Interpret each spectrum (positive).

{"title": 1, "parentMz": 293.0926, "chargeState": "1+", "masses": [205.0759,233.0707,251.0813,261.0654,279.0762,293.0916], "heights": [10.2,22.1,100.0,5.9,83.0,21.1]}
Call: Fragments: 279.0762 C16H11N2O3+, 251.0813 C15H11N2O2+, 233.0707 C15H9N2O+. C17H13N2O3+; most likely C17H12N2O3 as [M+H]+. No structure assigned. tR 57.9 min.
Candidates for C17H12N2O3 [M+H]+, with the chance of each: methyl 1-(furan-3-yl)-9H-pyrido[3,4-b]indole-3-carboxylate, COC(=O)c1cc2c([nH]c3ccccc32)c(-c2ccoc2)n1: 0.38; methyl 1-(furan-2-yl)-9H-pyrido[3,4-b]indole-3-carboxylate, COC(=O)c1cc2c([nH]c3ccccc32)c(-c2ccco2)n1: 0.21; none of these: 0.41

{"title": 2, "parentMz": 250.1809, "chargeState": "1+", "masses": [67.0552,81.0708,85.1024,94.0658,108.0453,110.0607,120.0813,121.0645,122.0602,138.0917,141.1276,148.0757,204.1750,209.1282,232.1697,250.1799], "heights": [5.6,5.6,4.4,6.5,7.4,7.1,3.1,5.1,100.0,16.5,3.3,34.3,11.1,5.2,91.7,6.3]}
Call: C15H24NO2+; most likely C15H23NO2 as [M+H]+. No structure assigned. tR 58.0 min.

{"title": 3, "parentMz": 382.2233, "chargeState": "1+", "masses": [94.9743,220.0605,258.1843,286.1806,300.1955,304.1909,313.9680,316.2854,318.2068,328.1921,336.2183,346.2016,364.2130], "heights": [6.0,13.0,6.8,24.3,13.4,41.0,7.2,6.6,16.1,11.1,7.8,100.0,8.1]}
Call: C20H32NO6+; most likely C20H31NO6 as [M+H]+. No structure assigned. tR 58.0 min.

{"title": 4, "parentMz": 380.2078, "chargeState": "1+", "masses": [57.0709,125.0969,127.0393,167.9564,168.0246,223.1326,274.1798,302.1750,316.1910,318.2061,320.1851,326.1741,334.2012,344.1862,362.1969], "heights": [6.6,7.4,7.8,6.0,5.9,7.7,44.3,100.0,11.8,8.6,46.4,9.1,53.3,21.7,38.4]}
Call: C20H30NO6+; most likely C20H29NO6 as [M+H]+. No structure assigned. tR 58.3 min.

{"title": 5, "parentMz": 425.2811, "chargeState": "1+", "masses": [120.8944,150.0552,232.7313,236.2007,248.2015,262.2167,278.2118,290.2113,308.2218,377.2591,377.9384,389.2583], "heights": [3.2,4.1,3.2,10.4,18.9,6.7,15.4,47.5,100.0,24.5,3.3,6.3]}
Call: C26H37N2O3+; most likely C26H36N2O3 as [M+H]+. No structure assigned. tR 58.6 min.

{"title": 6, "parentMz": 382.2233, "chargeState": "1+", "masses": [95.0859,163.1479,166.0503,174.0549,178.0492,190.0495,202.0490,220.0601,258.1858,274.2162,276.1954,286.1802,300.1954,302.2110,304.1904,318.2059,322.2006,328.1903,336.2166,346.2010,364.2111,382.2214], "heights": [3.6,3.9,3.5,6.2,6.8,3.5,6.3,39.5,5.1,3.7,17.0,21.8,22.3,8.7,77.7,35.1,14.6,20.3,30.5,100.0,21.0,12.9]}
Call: Peaks explained: 346.2010 C20H28NO4+, 336.2166 C19H30NO4+, 318.2059 C19H28NO3+, 304.1904 C18H26NO3+. Ion formula C20H32NO6+; adduct and structure open. tR 59.5 min.

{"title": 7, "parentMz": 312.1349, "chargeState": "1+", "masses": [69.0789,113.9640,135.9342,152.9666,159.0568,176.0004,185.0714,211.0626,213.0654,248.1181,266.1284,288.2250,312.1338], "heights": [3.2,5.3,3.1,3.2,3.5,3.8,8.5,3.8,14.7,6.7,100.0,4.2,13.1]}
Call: C17H18N3O3+; most likely C17H17N3O3 as [M+H]+. No structure assigned. tR 60.0 min.
Candidates for C17H17N3O3 [M+H]+, with the chance of each: CC(C)C(NC(=O)c1cc2c(cn1)[nH]c1ccccc12)C(=O)O: 0.31; CC(C)C(NC(=O)c1nccc2c1[nH]c1ccccc12)C(=O)O (in silico): 0.09; none of these: 0.60

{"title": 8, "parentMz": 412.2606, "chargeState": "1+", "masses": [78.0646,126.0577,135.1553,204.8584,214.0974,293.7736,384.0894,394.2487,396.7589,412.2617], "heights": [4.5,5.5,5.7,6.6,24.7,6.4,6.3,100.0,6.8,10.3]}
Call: Ion formula C24H34N3O3+; adduct and structure open. tR 60.7 min.

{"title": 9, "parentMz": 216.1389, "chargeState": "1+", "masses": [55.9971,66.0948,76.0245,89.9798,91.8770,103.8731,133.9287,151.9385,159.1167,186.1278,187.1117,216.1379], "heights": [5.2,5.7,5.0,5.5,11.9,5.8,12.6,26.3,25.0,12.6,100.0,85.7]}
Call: Peaks explained: 187.1117 C13H15O+, 186.1278 C13H16N+, 159.1167 C12H15+. Ion formula C14H18NO+; adduct and structure open. tR 61.2 min.

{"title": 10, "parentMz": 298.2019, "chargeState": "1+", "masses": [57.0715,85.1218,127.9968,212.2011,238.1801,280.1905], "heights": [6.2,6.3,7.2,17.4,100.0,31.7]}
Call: Assigned ions: 280.1905 C16H26NO3+, 238.1801 C14H24NO2+, 212.2011 C13H26NO+. C16H28NO4+; most likely C16H27NO4 as [M+H]+. No structure assigned. tR 61.5 min.

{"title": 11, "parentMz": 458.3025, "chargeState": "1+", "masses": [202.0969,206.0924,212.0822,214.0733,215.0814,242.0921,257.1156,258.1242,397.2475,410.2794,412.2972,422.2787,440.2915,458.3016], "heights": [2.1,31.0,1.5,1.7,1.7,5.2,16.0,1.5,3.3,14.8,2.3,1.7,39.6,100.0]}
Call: Peaks explained: 440.2915 C26H38N3O3+, 410.2794 C25H36N3O2+, 206.0924 C10H12N3O2+. Ion formula C26H40N3O4+; adduct and structure open. tR 63.5 min.

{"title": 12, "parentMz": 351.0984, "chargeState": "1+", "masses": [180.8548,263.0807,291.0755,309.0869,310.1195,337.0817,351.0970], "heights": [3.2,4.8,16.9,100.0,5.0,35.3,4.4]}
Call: Assigned ions: 337.0817 C18H13N2O5+, 309.0869 C17H13N2O4+. C19H15N2O5+; most likely C19H14N2O5 as [M+H]+. No structure assigned. tR 64.2 min.
Candidates for C19H14N2O5 [M+H]+, with the chance of each: COC(=O)c1cc2c([nH]c3ccccc32)c(-c2ccc(C(=O)OC)o2)n1 (in silico): 0.16; none of these: 0.84

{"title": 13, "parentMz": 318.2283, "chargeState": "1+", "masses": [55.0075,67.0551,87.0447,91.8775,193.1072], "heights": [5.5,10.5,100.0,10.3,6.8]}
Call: Assigned ions: 193.1072 C8H17O5+, 87.0447 C4H7O2+, 67.0551 C5H7+. Ion formula C16H32NO5+; adduct and structure open. tR 64.4 min.

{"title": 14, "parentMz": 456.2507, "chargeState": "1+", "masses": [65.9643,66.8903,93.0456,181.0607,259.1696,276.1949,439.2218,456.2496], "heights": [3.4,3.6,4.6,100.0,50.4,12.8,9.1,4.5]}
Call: Ion formula C25H34N3O5+; adduct and structure open. tR 65.8 min.

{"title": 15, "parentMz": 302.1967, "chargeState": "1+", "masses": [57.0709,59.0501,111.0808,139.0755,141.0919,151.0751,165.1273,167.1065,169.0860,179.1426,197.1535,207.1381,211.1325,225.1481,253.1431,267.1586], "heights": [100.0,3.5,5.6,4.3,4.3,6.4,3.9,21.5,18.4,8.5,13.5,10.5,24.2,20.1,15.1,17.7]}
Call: Peaks explained: 211.1325 C12H19O3+, 57.0709 C4H9+. C15H28NO5+; most likely C15H24O5 as [M+NH4]+. No structure assigned. tR 67.1 min.

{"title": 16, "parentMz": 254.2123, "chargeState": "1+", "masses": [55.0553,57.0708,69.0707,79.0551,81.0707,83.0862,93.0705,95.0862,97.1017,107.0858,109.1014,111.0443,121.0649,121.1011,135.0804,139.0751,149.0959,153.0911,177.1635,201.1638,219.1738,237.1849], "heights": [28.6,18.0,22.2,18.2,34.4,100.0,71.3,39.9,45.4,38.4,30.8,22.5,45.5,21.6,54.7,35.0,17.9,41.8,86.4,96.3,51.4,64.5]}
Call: Ion formula C15H28NO2+; adduct and structure open. tR 70.1 min.

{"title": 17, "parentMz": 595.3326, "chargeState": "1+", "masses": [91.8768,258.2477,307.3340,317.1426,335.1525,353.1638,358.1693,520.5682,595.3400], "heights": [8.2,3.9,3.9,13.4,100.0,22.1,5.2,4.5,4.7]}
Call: No confident match or formula. tR 71.8 min.

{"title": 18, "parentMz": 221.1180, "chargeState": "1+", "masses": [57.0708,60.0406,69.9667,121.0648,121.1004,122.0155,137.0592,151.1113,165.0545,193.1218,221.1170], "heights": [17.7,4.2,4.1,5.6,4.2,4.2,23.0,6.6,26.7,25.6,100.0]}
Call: Ion formula C13H17O3+; adduct and structure open. tR 72.3 min.

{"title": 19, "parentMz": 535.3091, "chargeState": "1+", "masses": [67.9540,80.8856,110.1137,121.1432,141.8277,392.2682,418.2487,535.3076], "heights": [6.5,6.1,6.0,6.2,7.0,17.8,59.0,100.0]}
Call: Unknown. tR 72.6 min.

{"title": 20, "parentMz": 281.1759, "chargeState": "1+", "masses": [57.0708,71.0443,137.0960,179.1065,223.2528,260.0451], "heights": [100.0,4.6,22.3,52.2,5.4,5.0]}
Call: Unassigned. tR 72.8 min.

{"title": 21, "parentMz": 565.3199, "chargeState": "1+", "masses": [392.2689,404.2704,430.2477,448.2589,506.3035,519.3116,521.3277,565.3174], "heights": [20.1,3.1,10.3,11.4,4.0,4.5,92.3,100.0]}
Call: Unknown. tR 73.0 min.

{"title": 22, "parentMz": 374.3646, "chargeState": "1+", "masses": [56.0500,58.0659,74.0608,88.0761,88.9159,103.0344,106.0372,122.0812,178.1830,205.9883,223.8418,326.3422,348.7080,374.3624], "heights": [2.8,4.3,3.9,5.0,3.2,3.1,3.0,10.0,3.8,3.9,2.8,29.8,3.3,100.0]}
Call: Fragments: 326.3422 C21H44NO+, 122.0812 C4H12NO3+, 88.0761 C4H10NO+, 58.0659 C3H8N+. Ion formula C22H48NO3+; adduct and structure open. tR 73.6 min.
Candidates for C22H48NO3 [M]+, with the chance of each: hydroxy-bis(2-hydroxyethyl)-octadecylazanium, CCCCCCCCCCCCCCCCCC[N+](O)(CCO)CCO: 0.30; CCCCCCCCCCCCCCCCCC[N+](CO)(CO)CCO (in silico): 0.08; none of these: 0.62

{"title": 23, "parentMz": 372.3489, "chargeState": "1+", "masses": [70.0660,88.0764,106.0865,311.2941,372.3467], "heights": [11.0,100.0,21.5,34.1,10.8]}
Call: Main product ions: 311.2941 C20H39O2+, 106.0865 C4H12NO2+, 88.0764 C4H10NO+, 70.0660 C4H8N+. C22H46NO3+; most likely C22H45NO3 as [M+H]+. No structure assigned. Likely class: Fatty Acyls. tR 73.9 min.
Candidates for C22H45NO3 [M+H]+, with the chance of each: N,N-bis(2-hydroxyethyl)octadecanamide, CCCCCCCCCCCCCCCCCC(=O)N(CCO)CCO: 0.28; 2-(2-hydroxyethylamino)ethyl octadecanoate, CCCCCCCCCCCCCCCCCC(=O)OCCNCCO: 0.24; none of these: 0.48

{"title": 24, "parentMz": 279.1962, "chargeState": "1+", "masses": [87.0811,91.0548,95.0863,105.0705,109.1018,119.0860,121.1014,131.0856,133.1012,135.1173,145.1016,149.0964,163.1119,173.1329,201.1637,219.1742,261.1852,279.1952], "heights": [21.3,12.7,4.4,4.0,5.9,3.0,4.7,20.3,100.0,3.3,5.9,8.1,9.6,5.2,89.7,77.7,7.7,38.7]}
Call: Ion formula C17H27O3+; adduct and structure open. tR 73.9 min.

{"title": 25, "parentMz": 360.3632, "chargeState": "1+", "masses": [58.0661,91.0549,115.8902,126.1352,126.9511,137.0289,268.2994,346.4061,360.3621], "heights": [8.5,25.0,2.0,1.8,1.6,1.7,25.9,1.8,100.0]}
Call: Cetalkonium, CCCCCCCCCCCCCCCC[N+](C)(C)Cc1ccccc1 or a close isomer (C25H46N, [M]+). Likely class: Benzene and substituted derivatives. tR 74.1 min.
Candidates for C25H46N [M]+, with the chance of each: Cetalkonium, CCCCCCCCCCCCCCCC[N+](C)(C)Cc1ccccc1: 0.96; none of these: 0.04

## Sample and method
Sample origin: Streptomyces coelicolor
MS platform: Diones UltiMate 3000
Preparation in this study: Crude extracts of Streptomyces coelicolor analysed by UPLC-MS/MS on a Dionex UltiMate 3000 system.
Data set: Streptomyces data August 2019
Repository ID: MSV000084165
